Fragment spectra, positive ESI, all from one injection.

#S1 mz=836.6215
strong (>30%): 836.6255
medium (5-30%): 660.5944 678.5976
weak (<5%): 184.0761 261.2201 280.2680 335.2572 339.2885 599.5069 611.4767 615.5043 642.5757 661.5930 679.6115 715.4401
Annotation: [M+Na]+ of HexCer 40:2;O4, C46H87NO10. Another ion of the same compound would help confirm this. Estimated probability 0.91. Eluted at 651 s.
Fragment ions: 184.0761 C12H10NO+; 261.2201 C16H30NaO+; 611.4767 C35H65NO7+•; 660.5944 C42H78NO4+; 836.6255 C46H87NNaO10+ precursor

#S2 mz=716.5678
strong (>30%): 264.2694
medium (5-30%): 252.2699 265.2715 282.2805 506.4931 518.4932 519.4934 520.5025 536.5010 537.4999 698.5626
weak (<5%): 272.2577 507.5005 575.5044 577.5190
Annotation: C40H78NO9+; most likely C40H77NO9 as [M+H]+. No structure assigned. Class: Sphingolipids. Estimated probability 1.00. Eluted at 617 s.
Fragment ions: 252.2699 C17H34N+; 264.2694 C18H34N+; 282.2805 C18H36NO+; 506.4931 C33H64NO2+; 518.4932 C34H64NO2+; 519.4934 C38H63+

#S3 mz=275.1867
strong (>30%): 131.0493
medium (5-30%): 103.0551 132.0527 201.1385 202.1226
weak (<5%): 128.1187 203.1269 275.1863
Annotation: C15H23N4O+; most likely C15H22N4O as [M+H]+. No structure assigned. Class: Cinnamic acids and derivatives. Estimated probability 0.91. Eluted at 229 s.
Fragment ions: 103.0551 C8H7+; 131.0493 C9H7O+; 201.1385 C13H17N2+ loss of C2H6N2O; 202.1226 C13H16NO+ loss of C2H7N3; 275.1863 C15H23N4O+ precursor
Ranked candidates for C15H22N4O [M+H]+: 19% CNC(=N)NCCCCNC(=O)C=Cc1ccccc1 (in silico); 81% none of these

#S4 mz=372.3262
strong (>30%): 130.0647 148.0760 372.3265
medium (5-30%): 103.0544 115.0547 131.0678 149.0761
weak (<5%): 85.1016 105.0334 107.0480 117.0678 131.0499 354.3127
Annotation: C25H42NO+; most likely C25H41NO as [M+H]+. No structure assigned. Estimated probability 0.82. Eluted at 575 s.
Fragment ions: 85.1016 C6H13+; 103.0544 C8H7+; 105.0334 C7H5O+; 115.0547 C9H7+; 130.0647 C9H8N+; 148.0760 C9H10NO+; 372.3265 C25H42NO+ precursor
Ranked candidates for C25H41NO [M+H]+: 21% N-hexadecyl-3-phenylprop-2-enamide, CCCCCCCCCCCCCCCCNC(=O)C=Cc1ccccc1; 15% CCCCCCCCCCCCCCCC[N+]([O-])=CC=Cc1ccccc1 (in silico); 64% none of these

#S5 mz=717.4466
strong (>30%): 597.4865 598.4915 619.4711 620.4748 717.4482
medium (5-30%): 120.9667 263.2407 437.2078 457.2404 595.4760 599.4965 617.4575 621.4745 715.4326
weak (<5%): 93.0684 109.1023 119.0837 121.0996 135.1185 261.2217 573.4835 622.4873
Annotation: C39H67NaO8P+; most likely C39H67O8P as [M+Na]+. No structure assigned. Class: Glycerophospholipids. Estimated probability 0.98. Eluted at 785 s.
Fragment ions: 109.1023 C8H13+; 597.4865 C37H66NaO4+; 619.4711 C39H64NaO4+ loss of H3PO4; 717.4482 C39H67NaO8P+ precursor

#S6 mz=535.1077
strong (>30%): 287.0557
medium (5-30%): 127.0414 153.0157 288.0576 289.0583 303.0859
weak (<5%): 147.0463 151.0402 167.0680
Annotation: The ion is C24H23O14+. Class: Flavonoids. Estimated probability 1.00. Eluted at 250 s.
Fragment ions: 287.0557 C15H11O6+; 303.0859 C16H15O6+

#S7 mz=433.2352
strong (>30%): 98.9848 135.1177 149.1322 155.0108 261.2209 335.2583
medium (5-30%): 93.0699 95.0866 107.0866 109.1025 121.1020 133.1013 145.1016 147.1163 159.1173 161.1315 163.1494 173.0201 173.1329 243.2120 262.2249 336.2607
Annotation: The ion is C21H38O7P+. Estimated probability 1.00. Eluted at 407 s.
Fragment ions: 93.0699 C7H9+; 95.0866 C7H11+; 98.9848 H4O4P+; 107.0866 C8H11+; 121.1020 C9H13+; 133.1013 C10H13+; 135.1177 C10H15+; 145.1016 C11H13+; 147.1163 C11H15+; 149.1322 C11H17+; 155.0108 C3H8O5P+; 159.1173 C12H15+; 173.1329 C13H17+; 243.2120 C18H27+; 261.2209 C18H29O+; 335.2583 C21H35O3+ loss of H3PO4

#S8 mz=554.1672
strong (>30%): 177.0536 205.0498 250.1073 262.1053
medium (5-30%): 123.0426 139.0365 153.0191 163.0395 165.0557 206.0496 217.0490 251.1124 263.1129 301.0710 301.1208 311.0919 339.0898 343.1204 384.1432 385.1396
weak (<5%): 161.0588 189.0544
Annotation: Purines I-IV gallate, CCN1C(=O)CCC1c1c(O)cc(O)c2c1OC(c1ccc(O)c(O)c1)C(OC(=O)c1cc(O)c(O)c(O)c1)C2 or a close isomer (C28H27NO11, [M+H]+). Class: Flavonoids. Estimated probability 0.91. Eluted at 271 s.
Fragment ions: 153.0191 C7H5O4+; 163.0395 C9H7O3+; 165.0557 C9H9O3+; 189.0544 C11H9O3+; 205.0498 C11H9O4+; 217.0490 C12H9O4+; 250.1073 C13H16NO4+; 263.1129 C11H19O7+; 301.0710 C16H13O6+; 311.0919 C18H15O5+; 384.1432 C21H22NO6+
Ranked candidates for C28H27NO11 [M+H]+: 28% Purines I-IV gallate, CCN1C(=O)CCC1c1c(O)cc(O)c2c1OC(c1ccc(O)c(O)c1)C(OC(=O)c1cc(O)c(O)c(O)c1)C2; 72% none of these

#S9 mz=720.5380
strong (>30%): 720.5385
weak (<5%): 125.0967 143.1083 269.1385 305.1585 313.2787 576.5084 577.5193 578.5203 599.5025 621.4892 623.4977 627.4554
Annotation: [M+Na]+ of HexCer 34:2;O2, C40H75NO8. Another ion of the same compound would help confirm this. Estimated probability 0.93. Eluted at 612 s.
Fragment ions: 125.0967 C8H13O+; 269.1385 C14H21O5+; 305.1585 C12H26NaO7+; 720.5385 C40H75NNaO8+ precursor

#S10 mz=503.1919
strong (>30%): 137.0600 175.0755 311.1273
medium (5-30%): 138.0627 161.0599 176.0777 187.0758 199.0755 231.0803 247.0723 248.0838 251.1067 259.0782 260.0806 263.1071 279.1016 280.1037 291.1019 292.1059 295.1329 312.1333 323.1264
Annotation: The ion is C26H31O10+. Estimated probability 1.00. Eluted at 243 s.
Fragment ions: 137.0600 C8H9O2+; 161.0599 C10H9O2+; 175.0755 C11H11O2+; 187.0758 C12H11O2+; 199.0755 C13H11O2+; 231.0803 C17H11O+; 251.1067 C17H15O2+; 263.1071 C18H15O2+; 279.1016 C18H15O3+; 291.1019 C19H15O3+; 295.1329 C19H19O3+; 311.1273 C19H19O4+

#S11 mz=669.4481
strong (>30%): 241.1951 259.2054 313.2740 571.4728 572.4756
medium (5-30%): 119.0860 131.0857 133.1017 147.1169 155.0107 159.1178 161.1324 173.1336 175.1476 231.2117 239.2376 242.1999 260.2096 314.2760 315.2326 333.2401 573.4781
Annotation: C37H66O8P+; most likely C37H65O8P as [M+H]+. No structure assigned. Estimated probability 0.98. Eluted at 603 s.
Fragment ions: 119.0860 C9H11+; 131.0857 C10H11+; 133.1017 C10H13+; 147.1169 C11H15+; 155.0107 C3H8O5P+; 159.1178 C12H15+; 161.1324 C12H17+; 173.1336 C13H17+; 175.1476 C13H19+; 231.2117 C17H27+; 239.2376 C16H31O+; 241.1951 C18H25+; 259.2054 C18H27O+; 313.2740 C19H37O3+; 315.2326 C21H31O2+; 571.4728 C37H63O4+ loss of H3PO4

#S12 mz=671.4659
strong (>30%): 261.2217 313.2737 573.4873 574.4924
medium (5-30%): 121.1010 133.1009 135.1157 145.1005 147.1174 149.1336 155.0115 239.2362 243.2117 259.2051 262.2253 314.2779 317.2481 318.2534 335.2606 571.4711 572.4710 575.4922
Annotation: C37H68O8P+; most likely C37H67O8P as [M+H]+. No structure assigned. Class: Glycerophospholipids. Estimated probability 0.96. Eluted at 630 s.
Fragment ions: 121.1010 C9H13+; 133.1009 C10H13+; 145.1005 C11H13+; 147.1174 C11H15+; 149.1336 C11H17+; 155.0115 C3H8O5P+; 243.2117 C18H27+; 259.2051 C18H27O+; 261.2217 C18H29O+; 313.2737 C19H37O3+; 317.2481 C21H33O2+; 571.4711 C37H63O4+ loss of H5O4P; 573.4873 C37H65O4+ loss of H3PO4

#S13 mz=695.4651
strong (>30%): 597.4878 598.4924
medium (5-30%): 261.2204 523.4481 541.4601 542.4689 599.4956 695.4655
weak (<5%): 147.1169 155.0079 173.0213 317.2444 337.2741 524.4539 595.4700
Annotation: C39H68O8P+; most likely C39H67O8P as [M+H]+. No structure assigned. Class: Glycerophospholipids. Estimated probability 0.95. Eluted at 603 s.
Fragment ions: 147.1169 C11H15+; 337.2741 C21H37O3+; 541.4601 C36H61O3+; 597.4878 C39H65O4+ loss of H3PO4; 695.4655 C39H68O8P+ precursor

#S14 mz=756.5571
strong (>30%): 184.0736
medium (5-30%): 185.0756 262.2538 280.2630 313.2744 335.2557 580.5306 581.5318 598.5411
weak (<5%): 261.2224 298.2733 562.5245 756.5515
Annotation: PC 34:3, C42H78NO8P, [M+H]+; phosphatidylcholine by its class-specific fragments. Eluted at 613 s.
Fragment ions: 184.0736 C5H15NO4P+; 262.2538 C18H32N+; 280.2630 C18H34NO+; 313.2744 C19H37O3+; 580.5306 C36H70NO4+; 598.5411 C36H72NO5+; 756.5515 C42H79NO8P+ precursor

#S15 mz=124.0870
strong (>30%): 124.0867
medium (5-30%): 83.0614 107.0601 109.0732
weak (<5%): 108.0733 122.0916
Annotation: The ion is C6H10N3+. Estimated probability 1.00. Eluted at 789 s.
Fragment ions: 83.0614 C4H7N2+ loss of C2H3N; 107.0601 C6H7N2+ loss of NH3; 124.0867 C6H10N3+ precursor

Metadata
Source given for the study: food metagenome
Instrument: maXis
Run details: method: dilution 5x; material: Silver Needles
Dataset: GFOP - subsets - Qemistree
Tags: food, global foodomics
MassIVE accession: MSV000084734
